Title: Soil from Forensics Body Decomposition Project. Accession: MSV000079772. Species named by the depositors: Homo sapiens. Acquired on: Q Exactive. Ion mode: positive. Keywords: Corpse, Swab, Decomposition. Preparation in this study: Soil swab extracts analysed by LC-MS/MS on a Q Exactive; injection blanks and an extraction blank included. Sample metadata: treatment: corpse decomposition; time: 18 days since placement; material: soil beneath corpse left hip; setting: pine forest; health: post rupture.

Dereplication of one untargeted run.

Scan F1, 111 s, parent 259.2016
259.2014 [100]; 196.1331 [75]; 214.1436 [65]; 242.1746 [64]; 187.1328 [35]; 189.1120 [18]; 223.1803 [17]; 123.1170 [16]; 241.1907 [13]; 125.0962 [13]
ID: C13H27N2O3+; most likely C13H26N2O3 as [M+H]+. No structure assigned. Confidence 0.97.
Candidates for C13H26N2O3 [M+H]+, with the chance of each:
NCCCCNC(=O)CCCCCCCC(=O)O (in silico), p=15%
other, p=85%
Fragment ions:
m/z 123.1170 C9H15+
m/z 187.1328 C10H19O3+
m/z 196.1331 C11H18NO2+
m/z 214.1436 C11H20NO3+
m/z 223.1803 C13H23N2O+
m/z 241.1907 C13H25N2O2+
m/z 242.1746 C13H24NO3+
m/z 259.2014 C13H27N2O3+ (precursor)

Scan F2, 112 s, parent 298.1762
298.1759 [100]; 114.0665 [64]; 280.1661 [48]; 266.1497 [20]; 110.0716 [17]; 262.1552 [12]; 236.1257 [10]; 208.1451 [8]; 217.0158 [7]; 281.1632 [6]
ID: C14H24N3O4+ fits the precursor and fragments; [M+H]+ of C14H23N3O4. Structure not assigned.
Fragment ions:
m/z 110.0716 C5H8N3+
m/z 114.0665 C4H8N3O+
m/z 208.1451 C11H18N3O+
m/z 262.1552 C14H20N3O2+
m/z 266.1497 C13H20N3O3+
m/z 280.1661 C14H22N3O3+
m/z 298.1759 C14H24N3O4+ (precursor)

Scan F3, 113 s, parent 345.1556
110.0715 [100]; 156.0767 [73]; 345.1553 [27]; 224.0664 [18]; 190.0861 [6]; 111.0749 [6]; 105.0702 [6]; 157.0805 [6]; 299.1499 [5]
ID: Level 3: related to the [M+H]+ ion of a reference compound, O=C(CCc1ccccc1)NC(Cc1cnc[nH]1)C(=O)O, with +C2H3NO (+57.0215 Da). Ion C17H21N4O4+, neutral C17H20N4O4. The link is tentative.
Fragment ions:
m/z 105.0702 C8H9+
m/z 110.0715 C5H8N3+
m/z 156.0767 C6H10N3O2+
m/z 299.1499 C16H19N4O2+
m/z 345.1553 C17H21N4O4+ (precursor)

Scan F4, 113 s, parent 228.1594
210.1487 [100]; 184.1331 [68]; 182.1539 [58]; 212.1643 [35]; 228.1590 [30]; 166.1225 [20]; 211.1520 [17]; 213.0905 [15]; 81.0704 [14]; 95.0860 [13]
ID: Composition C12H22NO3+; not identified further. Confidence 0.98.
Fragment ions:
m/z 81.0704 C6H9+
m/z 95.0860 C7H11+
m/z 166.1225 C10H16NO+
m/z 182.1539 C11H20NO+
m/z 184.1331 C10H18NO2+
m/z 210.1487 C12H20NO2+
m/z 228.1590 C12H22NO3+ (precursor)

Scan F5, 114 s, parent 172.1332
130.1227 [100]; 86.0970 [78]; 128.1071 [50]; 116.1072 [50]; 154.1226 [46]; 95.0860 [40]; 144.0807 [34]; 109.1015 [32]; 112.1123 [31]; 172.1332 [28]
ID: Composition C9H18NO2+; not identified further. Possibly formed in the source. Confidence 0.96.
Fragment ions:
m/z 86.0970 C5H12N+
m/z 95.0860 C7H11+
m/z 109.1015 C8H13+
m/z 112.1123 C7H14N+
m/z 116.1072 C6H14NO+
m/z 128.1071 C7H14NO+
m/z 130.1227 C7H16NO+
m/z 154.1226 C9H16NO+
m/z 172.1332 C9H18NO2+ (precursor)

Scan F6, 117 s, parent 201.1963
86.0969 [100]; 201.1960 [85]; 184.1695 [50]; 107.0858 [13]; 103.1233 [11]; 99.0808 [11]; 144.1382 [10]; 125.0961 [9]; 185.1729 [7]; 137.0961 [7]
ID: Level 3: C11H24N2O | [M+H]+ | CCCCCC(=O)NCCCCCN or isomer.
Fragment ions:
m/z 86.0969 C5H12N+
m/z 99.0808 C6H11O+
m/z 103.1233 C5H15N2+
m/z 184.1695 C11H22NO+
m/z 201.1960 C11H25N2O+ (precursor)

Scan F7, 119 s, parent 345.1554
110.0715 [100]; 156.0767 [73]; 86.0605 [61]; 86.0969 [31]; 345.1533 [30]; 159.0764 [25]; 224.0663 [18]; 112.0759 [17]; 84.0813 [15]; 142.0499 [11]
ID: C17H21N4O4+; most likely C17H20N4O4 as [M+H]+. No structure assigned. Likely class: Carboxylic acids and derivatives. Confidence 0.82.
Candidates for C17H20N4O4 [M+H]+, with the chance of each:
CNC(=O)C(CC(=O)NC(Cc1cnc[nH]1)C(=O)O)c1ccccc1 (in silico), p=5%
CNC(=O)CC(C(=O)NC(Cc1cnc[nH]1)C(=O)O)c1ccccc1 (in silico), p=3%
O=C(CCc1ccccc1)NCC(=O)NC(Cc1cnc[nH]1)C(=O)O (in silico), p=3%
other, p=89%
Fragment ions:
m/z 84.0813 C5H10N+
m/z 86.0605 C4H8NO+
m/z 86.0969 C5H12N+
m/z 110.0715 C5H8N3+
m/z 142.0499 C6H8NO3+
m/z 156.0767 C6H10N3O2+
m/z 159.0764 C6H11N2O3+
m/z 224.0663 C9H10N3O4+
m/z 345.1533 C17H21N4O4+ (precursor)

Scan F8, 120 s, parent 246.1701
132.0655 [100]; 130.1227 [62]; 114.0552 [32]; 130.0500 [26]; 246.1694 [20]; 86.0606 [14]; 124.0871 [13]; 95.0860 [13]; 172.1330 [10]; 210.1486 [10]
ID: Composition C12H24NO4+; not identified further. Confidence 1.00.
Fragment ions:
m/z 86.0606 C4H8NO+
m/z 95.0860 C7H11+
m/z 114.0552 C5H8NO2+
m/z 130.0500 C5H8NO3+
m/z 130.1227 C7H16NO+
m/z 132.0655 C5H10NO3+
m/z 172.1330 C9H18NO2+
m/z 210.1486 C12H20NO2+
m/z 246.1694 C12H24NO4+ (precursor)
